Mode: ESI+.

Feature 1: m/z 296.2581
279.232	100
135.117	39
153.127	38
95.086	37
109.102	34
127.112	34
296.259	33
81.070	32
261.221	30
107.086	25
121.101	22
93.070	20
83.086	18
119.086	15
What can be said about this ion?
The ion is C18H34NO2+. Observed at 328 s.
Annotated peaks: 81.070 = C6H9+ | 83.086 = C6H11+ | 93.070 = C7H9+ | 95.086 = C7H11+ | 107.086 = C8H11+ (loss of C10H23NO2) | 109.102 = C8H13+ (loss of C10H21NO2) | 119.086 = C9H11+ (loss of C9H23NO2) | 121.101 = C9H13+ (loss of C9H21NO2) | 127.112 = C8H15O+ (loss of C10H19NO) | 135.117 = C10H15+ (loss of C8H19NO2) | 153.127 = C10H17O+ (loss of C8H17NO) | 261.221 = C18H29O+ (loss of H2O + NH3) | 279.232 = C18H31O2+ (loss of NH3) | 296.259 = precursor

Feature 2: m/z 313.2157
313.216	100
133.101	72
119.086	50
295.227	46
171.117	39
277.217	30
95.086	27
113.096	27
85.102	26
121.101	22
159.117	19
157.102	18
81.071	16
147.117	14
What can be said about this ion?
The ion is C21H29O2+. Observed at 316 s.
Annotated peaks: 81.071 = C6H9+ | 85.102 = C6H13+ | 95.086 = C7H11+ | 113.096 = C7H13O+ | 119.086 = C9H11+ (loss of C12H18O2) | 121.101 = C9H13+ (loss of C12H16O2) | 133.101 = C10H13+ (loss of C11H16O2) | 147.117 = C11H15+ (loss of C10H14O2) | 157.102 = C12H13+ (loss of C9H16O2) | 159.117 = C12H15+ (loss of C9H14O2) | 171.117 = C13H15+ (loss of C8H14O2) | 313.216 = precursor

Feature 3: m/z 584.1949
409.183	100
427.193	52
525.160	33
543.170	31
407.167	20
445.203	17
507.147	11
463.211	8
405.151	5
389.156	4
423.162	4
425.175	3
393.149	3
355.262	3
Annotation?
No confident match or formula. Observed at 314 s.

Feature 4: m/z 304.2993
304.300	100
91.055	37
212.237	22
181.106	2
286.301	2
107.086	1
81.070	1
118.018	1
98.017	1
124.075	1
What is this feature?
Benzododecinium, CCCCCCCCCCCC[N+](C)(C)Cc1ccccc1 or a close isomer (C21H38N, [M]+). Observed at 327 s.
Annotated peaks: 91.055 = C7H7+ | 212.237 = C14H30N+ (loss of C7H8) | 304.300 = precursor
Ranked candidates for C21H38N [M]+: 0.97 Benzododecinium, CCCCCCCCCCCC[N+](C)(C)Cc1ccccc1 | 0.03 none of these

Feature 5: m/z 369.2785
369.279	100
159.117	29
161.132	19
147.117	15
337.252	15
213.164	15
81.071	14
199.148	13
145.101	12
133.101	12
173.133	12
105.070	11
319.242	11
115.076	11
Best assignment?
The ion is C25H37O2+. Observed at 321 s.
Annotated peaks: 81.071 = C6H9+ | 105.070 = C8H9+ | 115.076 = C6H11O2+ | 133.101 = C10H13+ | 145.101 = C11H13+ | 147.117 = C11H15+ | 159.117 = C12H15+ | 161.132 = C12H17+ | 173.133 = C13H17+ (loss of C12H20O2) | 199.148 = C15H19+ (loss of C10H18O2) | 213.164 = C16H21+ (loss of C9H16O2) | 319.242 = C24H31+ (loss of CH6O2) | 337.252 = C24H33O+ (loss of CH4O) | 369.279 = precursor

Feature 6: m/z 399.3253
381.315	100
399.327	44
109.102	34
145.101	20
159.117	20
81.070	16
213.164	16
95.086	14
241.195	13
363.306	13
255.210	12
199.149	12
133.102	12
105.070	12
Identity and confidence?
The ion is C27H43O2+. Observed at 318 s.
Annotated peaks: 81.070 = C6H9+ | 95.086 = C7H11+ | 105.070 = C8H9+ | 109.102 = C8H13+ | 133.102 = C10H13+ | 145.101 = C11H13+ | 159.117 = C12H15+ | 199.149 = C15H19+ | 213.164 = C16H21+ (loss of C11H22O2) | 241.195 = C18H25+ (loss of C9H18O2) | 255.210 = C19H27+ (loss of C8H16O2) | 363.306 = C27H39+ (loss of 2 H2O) | 381.315 = C27H41O+ (loss of H2O) | 399.327 = precursor

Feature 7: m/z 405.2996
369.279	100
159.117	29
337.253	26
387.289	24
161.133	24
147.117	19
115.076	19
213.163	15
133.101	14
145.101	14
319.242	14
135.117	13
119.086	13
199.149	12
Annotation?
The ion is C25H41O4+. Observed at 322 s.
Annotated peaks: 115.076 = C6H11O2+ | 119.086 = C9H11+ | 133.101 = C10H13+ | 135.117 = C10H15+ | 145.101 = C11H13+ | 147.117 = C11H15+ | 159.117 = C12H15+ | 161.133 = C12H17+ | 199.149 = C15H19+ | 213.163 = C16H21+ (loss of C9H20O4) | 319.242 = C24H31+ (loss of CH10O4) | 337.253 = C24H33O+ (loss of CH8O3) | 369.279 = C25H37O2+ (loss of 2 H2O) | 387.289 = C25H39O3+ (loss of H2O)

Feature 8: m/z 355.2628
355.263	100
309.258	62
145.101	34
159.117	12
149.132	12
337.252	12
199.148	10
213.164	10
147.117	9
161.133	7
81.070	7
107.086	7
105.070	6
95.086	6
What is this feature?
The ion is C24H35O2+. Likely class: Steroids and steroid derivatives. May be an in-source fragment. Observed at 330 s.
Annotated peaks: 81.070 = C6H9+ | 95.086 = C7H11+ | 105.070 = C8H9+ | 107.086 = C8H11+ | 145.101 = C11H13+ | 147.117 = C11H15+ | 149.132 = C11H17+ | 159.117 = C12H15+ (loss of C12H20O2) | 161.133 = C12H17+ (loss of C12H18O2) | 199.148 = C15H19+ (loss of C9H16O2) | 213.164 = C16H21+ (loss of C8H14O2) | 309.258 = C23H33+ (loss of CH2O2) | 337.252 = C24H33O+ (loss of H2O) | 355.263 = precursor

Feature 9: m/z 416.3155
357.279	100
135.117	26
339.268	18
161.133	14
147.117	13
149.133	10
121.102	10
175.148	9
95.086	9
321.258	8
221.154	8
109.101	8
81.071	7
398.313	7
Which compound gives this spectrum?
The ion is C26H42NO3+. Likely class: Steroids and steroid derivatives. Observed at 328 s.
Annotated peaks: 81.071 = C6H9+ | 95.086 = C7H11+ | 109.101 = C8H13+ | 121.102 = C9H13+ | 135.117 = C10H15+ | 147.117 = C11H15+ | 149.133 = C11H17+ | 161.133 = C12H17+ | 175.148 = C13H19+ | 221.154 = C14H21O2+ (loss of C12H21NO) | 321.258 = C24H33+ (loss of C2H9NO3) | 339.268 = C24H35O+ (loss of C2H7NO2) | 357.279 = C24H37O2+ (loss of C2H5NO)

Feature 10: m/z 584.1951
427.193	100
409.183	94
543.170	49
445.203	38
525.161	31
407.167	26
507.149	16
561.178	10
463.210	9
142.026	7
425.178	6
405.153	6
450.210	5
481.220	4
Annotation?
Not annotated. Observed at 320 s.

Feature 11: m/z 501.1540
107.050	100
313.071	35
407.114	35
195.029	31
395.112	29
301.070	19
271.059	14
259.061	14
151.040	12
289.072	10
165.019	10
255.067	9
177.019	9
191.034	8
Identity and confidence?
C29H25O8+; most likely C29H24O8 as [M+H]+. No structure assigned. Likely class: Diarylheptanoids. Observed at 330 s.
Annotated peaks: 107.050 = C7H7O+ | 151.040 = C8H7O3+ | 165.019 = C8H5O4+ | 177.019 = C9H5O4+ | 191.034 = C10H7O4+ | 195.029 = C9H7O5+ | 259.061 = C14H11O5+ | 271.059 = C15H11O5+ | 313.071 = C17H13O6+ (loss of C12H12O2) | 395.112 = C22H19O7+ (loss of C7H6O) | 407.114 = C23H19O7+ (loss of C6H6O)
Ranked candidates for C29H24O8 [M+H]+: 0.14 gericudranin D, O=C1c2c(O)c(Cc3ccc(O)cc3)c(O)c(Cc3ccc(O)cc3)c2OC(c2ccc(O)cc2)C1O | 0.86 none of these

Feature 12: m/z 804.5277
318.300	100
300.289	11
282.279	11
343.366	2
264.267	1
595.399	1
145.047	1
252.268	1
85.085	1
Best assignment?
No confident match or formula. Observed at 310 s.

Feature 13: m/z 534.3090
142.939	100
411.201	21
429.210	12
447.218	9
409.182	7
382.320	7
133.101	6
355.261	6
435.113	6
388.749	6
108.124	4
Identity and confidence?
Unassigned. Observed at 321 s.

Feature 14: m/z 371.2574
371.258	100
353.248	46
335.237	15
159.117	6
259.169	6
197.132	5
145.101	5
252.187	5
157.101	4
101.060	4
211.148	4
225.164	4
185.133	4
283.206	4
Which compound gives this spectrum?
The ion is C24H35O3+. Observed at 311 s.
Annotated peaks: 101.060 = C5H9O2+ | 145.101 = C11H13+ | 157.101 = C12H13+ | 159.117 = C12H15+ | 185.133 = C14H17+ (loss of C10H18O3) | 197.132 = C15H17+ (loss of C9H18O3) | 211.148 = C16H19+ (loss of C8H16O3) | 225.164 = C17H21+ (loss of C7H14O3) | 259.169 = C17H23O2+ (loss of C7H12O) | 283.206 = C20H27O+ (loss of C4H8O2) | 335.237 = C24H31O+ (loss of 2 H2O) | 353.248 = C24H33O2+ (loss of H2O) | 371.258 = precursor

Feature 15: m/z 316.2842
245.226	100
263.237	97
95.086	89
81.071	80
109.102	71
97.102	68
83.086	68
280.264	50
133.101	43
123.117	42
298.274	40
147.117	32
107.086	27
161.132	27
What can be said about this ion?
The ion is C18H38NO3+. Observed at 323 s.
Annotated peaks: 81.071 = C6H9+ | 83.086 = C6H11+ | 95.086 = C7H11+ | 97.102 = C7H13+ | 107.086 = C8H11+ | 109.102 = C8H13+ | 123.117 = C9H15+ (loss of C9H23NO3) | 133.101 = C10H13+ (loss of C8H25NO3) | 147.117 = C11H15+ (loss of C7H23NO3) | 161.132 = C12H17+ (loss of C6H21NO3) | 245.226 = C18H29+ (loss of H9NO3) | 263.237 = C18H31O+ (loss of 2 H2O + NH3) | 280.264 = C18H34NO+ (loss of 2 H2O) | 298.274 = C18H36NO2+ (loss of H2O)

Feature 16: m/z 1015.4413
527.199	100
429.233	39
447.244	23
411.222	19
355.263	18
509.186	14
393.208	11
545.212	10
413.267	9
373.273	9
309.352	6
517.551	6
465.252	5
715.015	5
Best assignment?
Unassigned. Observed at 314 s.

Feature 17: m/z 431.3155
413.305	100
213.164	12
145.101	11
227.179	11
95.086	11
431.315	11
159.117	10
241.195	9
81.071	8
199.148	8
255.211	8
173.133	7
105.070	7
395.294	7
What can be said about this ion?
[M+H-2H2O]+ of C27H46O6; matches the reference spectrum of CC(CCCC(CO)C(=O)O)C1CCC2C3C(O)CC4CC(O)CCC4(C)C3CC(O)C12C. Observed at 319 s.
Annotated peaks: 95.086 = C7H11+ | 105.070 = C8H9+ | 145.101 = C11H13+ | 159.117 = C12H15+ | 173.133 = C13H17+ | 199.148 = C15H19+ | 213.164 = C16H21+ | 227.179 = C17H23+ | 241.195 = C18H25+ (loss of C9H18O4) | 255.211 = C19H27+ (loss of C8H16O4) | 395.294 = C27H39O2+ (loss of 2 H2O) | 413.305 = C27H41O3+ (loss of H2O) | 431.315 = precursor

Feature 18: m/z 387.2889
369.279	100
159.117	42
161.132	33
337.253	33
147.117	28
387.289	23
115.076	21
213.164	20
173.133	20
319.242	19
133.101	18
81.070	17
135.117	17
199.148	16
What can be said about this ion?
The ion is C25H39O3+. Observed at 321 s.
Annotated peaks: 81.070 = C6H9+ | 115.076 = C6H11O2+ | 133.101 = C10H13+ | 135.117 = C10H15+ | 147.117 = C11H15+ | 159.117 = C12H15+ | 161.132 = C12H17+ | 173.133 = C13H17+ | 199.148 = C15H19+ (loss of C10H20O3) | 213.164 = C16H21+ (loss of C9H18O3) | 319.242 = C24H31+ (loss of CH8O3) | 337.253 = C24H33O+ (loss of CH6O2) | 369.279 = C25H37O2+ (loss of H2O) | 387.289 = precursor

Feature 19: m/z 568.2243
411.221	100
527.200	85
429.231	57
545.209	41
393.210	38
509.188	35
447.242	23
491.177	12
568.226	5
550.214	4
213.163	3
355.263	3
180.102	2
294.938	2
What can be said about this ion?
Not annotated. Observed at 319 s.

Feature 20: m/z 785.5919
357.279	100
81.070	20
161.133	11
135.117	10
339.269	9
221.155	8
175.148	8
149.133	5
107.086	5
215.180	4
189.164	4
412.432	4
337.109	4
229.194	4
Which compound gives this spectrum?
The ion is C48H81O8+. Observed at 317 s.
Annotated peaks: 81.070 = C6H9+ | 107.086 = C8H11+ | 135.117 = C10H15+ | 149.133 = C11H17+ | 161.133 = C12H17+ | 175.148 = C13H19+ | 189.164 = C14H21+ | 215.180 = C16H23+ | 221.155 = C14H21O2+ | 339.269 = C24H35O+ | 357.279 = C24H37O2+
Ranked candidates for C24H40O4 [2M+H]+: 0.30 Hyodeoxycholic acid, CC(CCC(=O)O)C1CCC2C3CC(O)C4CC(O)CCC4(C)C3CCC12C | 0.12 ChenoDeoxyCholic acid, CC(CCC(=O)O)C1CCC2C3C(O)CC4CC(O)CCC4(C)C3CCC12C | 0.06 CC(CCC(=O)O)C1CCC2C3CCC4CC(O)CCC4(C)C3C(O)CC12C | 0.04 1beta,3alpha-Dihydroxy-5beta-cholan-24-oic Acid, CC(CCC(=O)O)C1CCC2C3CCC4CC(O)CC(O)C4(C)C3CCC12C | 0.48 none of these

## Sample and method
Species: Mus musculus
Acquired on: Q Exactive
Study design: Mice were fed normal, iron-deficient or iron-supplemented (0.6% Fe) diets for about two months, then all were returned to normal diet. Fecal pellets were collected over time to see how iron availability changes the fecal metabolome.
Sample metadata: material: feces; method: C18 reverse phase, ESI positive, Q Exactive, microflow; treatment: iron-deficient diet; time: day 61; extract: methanol-water (4:1); health: healthy
Title: 09182020 Mouse diet study microflow
